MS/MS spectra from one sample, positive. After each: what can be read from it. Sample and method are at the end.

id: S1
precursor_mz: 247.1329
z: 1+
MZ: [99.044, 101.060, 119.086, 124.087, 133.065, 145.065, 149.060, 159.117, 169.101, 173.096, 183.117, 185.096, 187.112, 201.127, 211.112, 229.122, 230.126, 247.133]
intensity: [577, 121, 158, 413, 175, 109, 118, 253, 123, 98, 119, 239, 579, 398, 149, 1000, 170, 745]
annotation: ["C5H7O2+", "C5H9O2+", "C9H11+", null, "C9H9O+", "C10H9O+", "C9H9O2+ (loss of C6H10O)", "C12H15+ (loss of C3H4O3)", "C13H13+ (loss of C2H6O3)", "C12H13O+ (loss of C3H6O2)", "C14H15+ (loss of CH2O2 + H2O)", "C13H13O+ (loss of C2H6O2)", "C13H15O+ (loss of C2H4O2)", "C14H17O+ (loss of CH2O2)", "C15H15O+ (loss of 2 H2O)", "C15H17O2+ (loss of H2O)", null, "precursor"]
-> Ion formula C15H19O3+; adduct and structure open. RT 4.9 min.

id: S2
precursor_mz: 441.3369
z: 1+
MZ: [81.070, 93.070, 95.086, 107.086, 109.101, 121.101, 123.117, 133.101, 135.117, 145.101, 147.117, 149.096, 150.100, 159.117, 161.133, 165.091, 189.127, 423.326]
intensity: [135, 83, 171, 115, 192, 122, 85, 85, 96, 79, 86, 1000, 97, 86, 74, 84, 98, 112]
annotation: ["C6H9+", "C7H9+", "C7H11+", "C8H11+", "C8H13+", "C9H13+", "C9H15+", "C10H13+", "C10H15+", "C11H13+", "C11H15+", "C10H13O+", null, "C12H15+", "C12H17+", null, "C13H17O+", null]
-> Level 3: related to the [M+H-H2O]+ ion of Trametenolic acid, CC(C)=CCCC(C(=O)O)C1CCC2(C)C3=C(CCC12C)C1(C)CCC(O)C(C)(C)C1CC3, with +O -CH2 (+1.9793 Da). Ion formula C29H45O3+. Treat the relationship as a lead only. RT 4.8 min.

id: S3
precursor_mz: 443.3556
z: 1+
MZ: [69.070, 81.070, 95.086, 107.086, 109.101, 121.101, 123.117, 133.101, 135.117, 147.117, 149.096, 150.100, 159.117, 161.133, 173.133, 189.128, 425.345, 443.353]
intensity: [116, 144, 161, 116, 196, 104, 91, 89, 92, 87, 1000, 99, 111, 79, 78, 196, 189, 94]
annotation: ["C5H9+", "C6H9+", "C7H11+", "C8H11+", "C8H13+", "C9H13+", "C9H15+", "C10H13+", "C10H15+", "C11H15+", "C10H13O+", null, "C12H15+", "C12H17+", "C13H17+", "C13H17O+", "C29H45O2+ (loss of H2O)", "precursor"]
-> Ion formula C29H47O3+; adduct and structure open. RT 5.0 min.

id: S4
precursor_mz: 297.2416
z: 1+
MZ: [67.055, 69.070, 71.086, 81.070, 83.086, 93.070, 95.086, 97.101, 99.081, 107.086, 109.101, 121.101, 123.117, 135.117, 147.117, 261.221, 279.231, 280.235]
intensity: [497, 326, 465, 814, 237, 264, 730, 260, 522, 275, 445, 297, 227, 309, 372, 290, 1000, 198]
annotation: ["C5H7+", "C5H9+", "C5H11+", "C6H9+", "C6H11+", "C7H9+", "C7H11+", "C7H13+", "C6H11O+", "C8H11+", "C8H13+", "C9H13+", "C9H15+", "C10H15+", "C11H15+", "C18H29O+ (loss of 2 H2O)", "C18H31O2+ (loss of H2O)", null]
-> Ion formula C18H33O3+; adduct and structure open. RT 4.9 min.

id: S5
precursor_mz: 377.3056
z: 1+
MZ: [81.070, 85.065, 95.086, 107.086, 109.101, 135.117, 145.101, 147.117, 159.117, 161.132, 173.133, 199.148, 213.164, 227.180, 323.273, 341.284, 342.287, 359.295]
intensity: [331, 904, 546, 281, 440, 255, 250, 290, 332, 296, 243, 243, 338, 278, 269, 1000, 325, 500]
annotation: ["C6H9+", "C5H9O+", "C7H11+", "C8H11+", "C8H13+", "C10H15+", "C11H13+", "C11H15+", "C12H15+", "C12H17+", "C13H17+", "C15H19+", null, null, "C24H35+ (loss of 3 H2O)", "C24H37O+ (loss of 2 H2O)", null, "C24H39O2+ (loss of H2O)"]
-> Ion formula C24H41O3+; adduct and structure open. RT 4.8 min.

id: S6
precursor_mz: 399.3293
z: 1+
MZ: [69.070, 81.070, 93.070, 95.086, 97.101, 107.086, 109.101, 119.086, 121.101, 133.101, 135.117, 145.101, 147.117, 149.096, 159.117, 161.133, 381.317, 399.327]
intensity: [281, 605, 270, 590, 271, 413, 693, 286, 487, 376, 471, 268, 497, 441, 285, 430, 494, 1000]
annotation: ["C5H9+", "C6H9+", "C7H9+", "C7H11+", "C7H13+", "C8H11+", "C8H13+", "C9H11+", "C9H13+", "C10H13+", "C10H15+", "C11H13+", "C11H15+", "C10H13O+", "C12H15+", "C12H17+", "C27H41O+ (loss of H2O)", "precursor"]
-> Ion formula C27H43O2+; adduct and structure open. RT 5.0 min.

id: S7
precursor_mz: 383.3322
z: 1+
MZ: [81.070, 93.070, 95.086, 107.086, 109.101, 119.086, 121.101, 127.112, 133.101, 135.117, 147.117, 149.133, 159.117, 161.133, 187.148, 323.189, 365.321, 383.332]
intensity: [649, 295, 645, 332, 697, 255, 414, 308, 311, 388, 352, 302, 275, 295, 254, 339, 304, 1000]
annotation: ["C6H9+", "C7H9+", "C7H11+", "C8H11+", "C8H13+", "C9H11+", "C9H13+", "C8H15O+", "C10H13+", "C10H15+", "C11H15+", "C11H17+", "C12H15+", "C12H17+", "C14H19+", null, "C27H41+ (loss of H2O)", "precursor"]
-> Ion formula C27H43O+; adduct and structure open. Likely class: Steroids and steroid derivatives. RT 5.0 min.
Chance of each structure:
  0.10 24-oxocholesterol (LMST01010133), CC(C)C(=O)CCC(C)C1CCC2C3CC=C4CC(O)CCC4(C)C3CCC12C as [M+H-H2O]+
  0.04 CC(C)C(O)CCC(C)(O)C1CCC2C3CC=C4CC(O)CCC4(C)C3CCC21C as [M+H-2H2O]+
  0.03 25-epoxycholesterol, CC(CCC1OC1(C)C)C1CCC2C3CC=C4CC(O)CCC4(C)C3CCC12C as [M+H-H2O]+
  0.83 not listed

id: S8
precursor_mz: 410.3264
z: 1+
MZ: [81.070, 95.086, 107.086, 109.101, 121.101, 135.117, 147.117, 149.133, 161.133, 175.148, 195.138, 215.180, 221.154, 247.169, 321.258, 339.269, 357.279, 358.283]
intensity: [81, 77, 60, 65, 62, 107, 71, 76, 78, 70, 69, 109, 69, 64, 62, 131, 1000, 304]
annotation: ["C6H9+", "C7H11+", "C8H11+", "C8H13+", "C9H13+", "C10H15+", "C11H15+", "C11H17+", "C12H17+", "C13H19+", "C12H19O2+", "C16H23+", "C14H21O2+", null, "C24H33+ (loss of H11NO4)", "C24H35O+ (loss of H9NO3)", "C24H37O2+ (loss of 2 H2O + NH3)", null]
-> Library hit: Deoxycholic acid; C24H40O4; [M+NH4]+; CC(CCC(=O)O)C1CCC2C3CCC4CC(O)CCC4(C)C3CC(O)C12C. The isomer ChenoDeoxyCholic acid (CC(CCC(=O)O)C1CCC2C3C(O)CC4CC(O)CCC4(C)C3CCC12C) fits about as well. RT 4.9 min.

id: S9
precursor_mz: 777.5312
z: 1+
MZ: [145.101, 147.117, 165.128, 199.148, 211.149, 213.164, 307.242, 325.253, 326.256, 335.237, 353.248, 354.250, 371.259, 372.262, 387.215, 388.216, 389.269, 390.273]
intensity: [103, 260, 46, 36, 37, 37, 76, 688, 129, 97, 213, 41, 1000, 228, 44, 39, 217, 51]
annotation: ["C11H13+", "C11H15+", "C11H17O+", null, null, null, "C23H31+", "C23H33O+", null, "C24H31O+", "C24H33O2+", null, "C24H35O3+", null, "C23H31O5+", null, "C24H37O4+", null]
-> Ion formula C48H73O8+; adduct and structure open. Likely class: Steroids and steroid derivatives. RT 4.8 min.

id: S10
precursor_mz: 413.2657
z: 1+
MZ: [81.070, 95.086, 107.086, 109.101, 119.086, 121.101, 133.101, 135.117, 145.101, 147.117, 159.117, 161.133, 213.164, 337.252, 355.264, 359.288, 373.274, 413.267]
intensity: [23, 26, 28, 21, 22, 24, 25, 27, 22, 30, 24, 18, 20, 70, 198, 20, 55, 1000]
annotation: ["C6H9+", "C7H11+", "C8H11+", "C8H13+", "C9H11+", "C9H13+", "C10H13+", "C10H15+", "C11H13+", "C11H15+", "C12H15+", "C12H17+", "C16H21+", null, "C24H35O2+ (loss of H3NaO2)", null, null, "precursor"]
-> Ion formula C24H38NaO4+; adduct and structure open. Likely class: Steroids and steroid derivatives. RT 5.0 min.

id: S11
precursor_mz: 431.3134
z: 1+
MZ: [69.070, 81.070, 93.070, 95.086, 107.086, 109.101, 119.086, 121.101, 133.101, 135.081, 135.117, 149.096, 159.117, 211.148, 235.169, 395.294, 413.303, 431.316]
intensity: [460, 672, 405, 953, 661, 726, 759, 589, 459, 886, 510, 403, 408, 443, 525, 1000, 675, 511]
annotation: [null, "C6H9+", "C7H9+", "C7H11+", "C8H11+", "C8H13+", "C9H11+", "C9H13+", "C10H13+", "C9H11O+", "C10H15+", "C10H13O+", "C12H15+", "C16H19+", "C15H23O2+", "C27H39O2+ (loss of 2 H2O)", "C27H41O3+ (loss of H2O)", "precursor"]
-> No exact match. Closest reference: 9-acetyl-17-hydroxy-10,14-dimethyl-20-oxahexacyclo[11.9.0.0<2,10>.0<4,9>.0<14, 19>.0<19,21>]docosane, CC(=O)C12CCCCC1CC1C3CC4OC45CC(O)CCC5(C)C3CCC12C ([M+H]+ 387.2894), shifted by +44.0262 (+C2H4O). That gives C27H42O4 ([M+H]+). The scaffold is a hypothesis. RT 4.9 min.

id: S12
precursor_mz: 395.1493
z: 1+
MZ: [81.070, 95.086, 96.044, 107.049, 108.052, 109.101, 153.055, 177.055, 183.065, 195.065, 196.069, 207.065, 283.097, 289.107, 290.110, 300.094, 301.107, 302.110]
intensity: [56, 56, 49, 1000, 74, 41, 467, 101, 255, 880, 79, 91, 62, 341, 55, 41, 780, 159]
annotation: ["C6H9+", "C7H11+", null, "C7H7O+", null, "C8H13+", "C8H9O3+", "C10H9O3+", "C9H11O4+", "C10H11O4+", null, "C11H11O4+", "C17H15O4+", "C16H17O5+", null, null, "C17H17O5+ (loss of C6H6O)", null]
-> C23H23O6+; most likely C23H22O6 as [M+H]+. No structure assigned. Likely class: Diarylheptanoids. RT 4.9 min.
Chance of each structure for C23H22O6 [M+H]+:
  0.47 COc1cc(O)c(Cc2ccccc2O)c(O)c1C(=O)CCc1ccc(O)cc1
  0.53 not listed

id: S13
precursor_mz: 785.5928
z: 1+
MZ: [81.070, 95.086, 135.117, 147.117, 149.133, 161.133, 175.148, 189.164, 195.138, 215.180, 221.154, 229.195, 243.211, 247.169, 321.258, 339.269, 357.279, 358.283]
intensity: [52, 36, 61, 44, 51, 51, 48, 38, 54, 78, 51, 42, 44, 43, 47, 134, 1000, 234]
annotation: ["C6H9+", null, "C10H15+", "C11H15+", "C11H17+", "C12H17+", "C13H19+", null, "C12H19O2+", "C16H23+", "C14H21O2+", "C17H25+", "C18H27+", "C16H23O2+", "C24H33+", "C24H35O+", "C24H37O2+", null]
-> Ion formula C48H81O8+; adduct and structure open. RT 5.0 min.
Chance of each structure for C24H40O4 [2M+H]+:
  0.30 Hyodeoxycholic acid, CC(CCC(=O)O)C1CCC2C3CC(O)C4CC(O)CCC4(C)C3CCC12C
  0.12 ChenoDeoxyCholic acid, CC(CCC(=O)O)C1CCC2C3C(O)CC4CC(O)CCC4(C)C3CCC12C
  0.04 CC(CCC(=O)O)C1CCC2C3CCC4CC(O)CCC4(C)C3C(O)CC12C
  0.54 not listed

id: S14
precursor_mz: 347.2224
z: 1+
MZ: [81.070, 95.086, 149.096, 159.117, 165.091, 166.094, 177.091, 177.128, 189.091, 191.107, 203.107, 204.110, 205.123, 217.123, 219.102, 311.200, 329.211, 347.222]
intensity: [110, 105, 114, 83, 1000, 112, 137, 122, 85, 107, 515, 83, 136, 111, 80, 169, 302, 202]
annotation: ["C6H9+", "C7H11+", "C10H13O+", "C12H15+", "C10H13O2+", null, "C11H13O2+", "C12H17O+", "C12H13O2+", "C12H15O2+", "C13H15O2+", null, "C13H17O2+", "C14H17O2+", "C13H15O3+", "C21H27O2+ (loss of 2 H2O)", "C21H29O3+ (loss of H2O)", "precursor"]
-> C21H31O4+; most likely C21H30O4 as [M+H]+. No structure assigned. RT 4.8 min.
Chance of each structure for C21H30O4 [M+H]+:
  0.13 Cc1c(C)c2c(c(C)c1O)C=CC(C)(CCCC(C)CCC(=O)O)O2 (in silico)
  0.87 not listed

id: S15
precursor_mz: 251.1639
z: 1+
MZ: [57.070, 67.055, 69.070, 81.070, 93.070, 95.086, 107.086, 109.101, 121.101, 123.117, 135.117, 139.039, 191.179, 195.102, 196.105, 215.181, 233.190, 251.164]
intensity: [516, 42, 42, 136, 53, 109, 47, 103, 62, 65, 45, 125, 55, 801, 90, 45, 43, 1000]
annotation: ["C4H9+", "C5H7+", "C5H9+", "C6H9+", "C7H9+", "C7H11+", "C8H11+", "C8H13+", "C9H13+", "C9H15+", "C10H15+", "C7H7O3+", null, "C11H15O3+ (loss of C4H8)", null, null, null, "precursor"]
-> Ion formula C15H23O3+; adduct and structure open. RT 4.9 min.

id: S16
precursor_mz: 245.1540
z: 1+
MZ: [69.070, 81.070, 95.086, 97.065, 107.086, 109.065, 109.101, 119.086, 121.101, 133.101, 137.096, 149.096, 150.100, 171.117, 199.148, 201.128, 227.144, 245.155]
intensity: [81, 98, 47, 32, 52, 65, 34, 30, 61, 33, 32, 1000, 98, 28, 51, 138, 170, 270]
annotation: ["C5H9+", "C6H9+", "C7H11+", null, "C8H11+", "C7H9O+", null, null, "C9H13+", null, null, "C10H13O+ (loss of C6H8O)", null, null, "C15H19+ (loss of CH2O2)", "C14H17O+ (loss of C2H4O)", "C16H19O+ (loss of H2O)", "precursor"]
-> Ion formula C16H21O2+; adduct and structure open. RT 5.0 min.

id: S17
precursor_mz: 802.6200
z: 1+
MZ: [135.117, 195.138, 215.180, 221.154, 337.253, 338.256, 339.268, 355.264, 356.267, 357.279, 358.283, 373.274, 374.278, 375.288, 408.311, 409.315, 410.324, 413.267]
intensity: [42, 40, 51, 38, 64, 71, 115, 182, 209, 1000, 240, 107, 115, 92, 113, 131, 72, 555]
annotation: ["C10H15+", "C12H19O2+", "C16H23+", null, "C24H33O+", "C16H36NO6+", "C24H35O+", "C24H35O2+", null, "C24H37O2+", null, "C24H37O3+", null, "C24H39O3+", "C24H42NO4+", "C21H45O7+", "C24H44NO4+", "C26H37O4+"]
-> Ion formula C48H84NO8+; adduct and structure open. Another ion of the same compound would help confirm this. RT 5.0 min.

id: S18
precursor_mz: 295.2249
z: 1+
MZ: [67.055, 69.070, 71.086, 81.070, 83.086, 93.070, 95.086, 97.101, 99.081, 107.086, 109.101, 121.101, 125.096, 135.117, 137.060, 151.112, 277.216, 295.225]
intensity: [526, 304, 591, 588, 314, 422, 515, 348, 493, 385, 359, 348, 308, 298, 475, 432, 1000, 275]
annotation: ["C5H7+", "C5H9+", "C5H11+", "C6H9+", "C6H11+", "C7H9+", "C7H11+", "C7H13+", "C6H11O+", "C8H11+", "C8H13+", "C9H13+", "C8H13O+", "C10H15+", "C8H9O2+", "C10H15O+", "C18H29O2+ (loss of H2O)", "precursor"]
-> Ion formula C18H31O3+; adduct and structure open. RT 5.0 min.

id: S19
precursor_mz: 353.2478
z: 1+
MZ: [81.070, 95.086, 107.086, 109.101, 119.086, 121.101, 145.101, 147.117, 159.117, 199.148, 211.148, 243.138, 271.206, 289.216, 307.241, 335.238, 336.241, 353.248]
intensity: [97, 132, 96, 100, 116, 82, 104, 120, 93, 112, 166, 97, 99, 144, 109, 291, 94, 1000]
annotation: ["C6H9+", "C7H11+", "C8H11+", "C8H13+", "C9H11+", "C9H13+", "C11H13+", "C11H15+", "C12H15+", "C15H19+", "C16H19+", "C16H19O2+", "C19H27O+ (loss of C5H6O)", "C19H29O2+ (loss of C5H4)", "C23H31+ (loss of CH2O2)", "C24H31O+ (loss of H2O)", null, "precursor"]
-> Ion formula C24H33O2+; adduct and structure open. Likely class: Steroids and steroid derivatives. RT 4.8 min.

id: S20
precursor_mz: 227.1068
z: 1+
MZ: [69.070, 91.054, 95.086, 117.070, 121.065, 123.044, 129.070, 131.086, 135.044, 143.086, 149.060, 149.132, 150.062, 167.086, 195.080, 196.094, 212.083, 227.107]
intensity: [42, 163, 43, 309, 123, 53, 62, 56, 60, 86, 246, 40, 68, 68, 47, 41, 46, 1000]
annotation: ["C5H9+", "C7H7+", "C7H11+", "C9H9+", "C8H9O+", "C7H7O2+", "C10H9+ (loss of C5H6O2)", "C10H11+ (loss of C5H4O2)", "C8H7O2+ (loss of C7H8)", "C11H11+ (loss of C4H4O2)", "C9H9O2+ (loss of C6H6)", null, null, "C13H11+ (loss of C2H4O2)", "C14H11O+ (loss of CH4O)", null, "C14H12O2+•", "precursor"]
-> Ion formula C15H15O2+; adduct and structure open. RT 4.8 min.

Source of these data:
Organism or sample type: Rattus norvegicus
MS platform: Q Exactive
Material: feces
Study: ONR RatStudy
Keywords: Sleep Deprivation
MassIVE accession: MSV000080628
